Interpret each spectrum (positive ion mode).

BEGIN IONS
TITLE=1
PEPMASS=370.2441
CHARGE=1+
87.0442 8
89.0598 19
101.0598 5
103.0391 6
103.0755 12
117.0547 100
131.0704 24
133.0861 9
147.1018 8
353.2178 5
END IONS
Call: Ion C16H36NO8+, likely [M+NH4]+ of C16H32O8; structure open. RT = 307 s.
Peak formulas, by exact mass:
353.2178 C16H33O8+ loss of NH3
147.1018 C7H15O3+
131.0704 C6H11O3+
117.0547 C5H9O3+
103.0755 C5H11O2+
103.0391 C4H7O3+
101.0598 C5H9O2+
89.0598 C4H9O2+
87.0442 C4H7O2+
Ranked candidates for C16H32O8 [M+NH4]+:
0.18 CCOC(=O)CCOCCOCCOCCOCCOCCOC
0.18 COC(=O)COCCOCCOCCOCCOCCOC(C)C
0.64 none of these

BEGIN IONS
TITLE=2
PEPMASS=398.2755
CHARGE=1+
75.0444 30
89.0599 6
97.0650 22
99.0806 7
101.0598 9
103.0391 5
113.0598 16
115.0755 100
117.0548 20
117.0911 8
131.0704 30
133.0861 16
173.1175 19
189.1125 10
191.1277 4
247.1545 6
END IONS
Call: Ion C18H40NO8+, likely [M+NH4]+ of C18H36O8; structure open. RT = 308 s.
Peak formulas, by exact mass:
191.1277 C9H19O4+
189.1125 C9H17O4+
173.1175 C9H17O3+
131.0704 C6H11O3+
117.0911 C6H13O2+
117.0548 C5H9O3+
115.0755 C6H11O2+
113.0598 C6H9O2+
103.0391 C4H7O3+
101.0598 C5H9O2+
99.0806 C6H11O+
97.0650 C6H9O+
89.0599 C4H9O2+
75.0444 C3H7O2+

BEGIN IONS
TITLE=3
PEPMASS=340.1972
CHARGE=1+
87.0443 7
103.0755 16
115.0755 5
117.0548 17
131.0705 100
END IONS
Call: Ion C14H30NO8+, likely [M+NH4]+ of C14H26O8; structure open. RT = 310 s.
Peak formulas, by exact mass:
131.0705 C6H11O3+
117.0548 C5H9O3+
115.0755 C6H11O2+
103.0755 C5H11O2+
87.0443 C4H7O2+

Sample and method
Source given for the study: environmental samples
Mass spectrometer: Q Exactive
Material: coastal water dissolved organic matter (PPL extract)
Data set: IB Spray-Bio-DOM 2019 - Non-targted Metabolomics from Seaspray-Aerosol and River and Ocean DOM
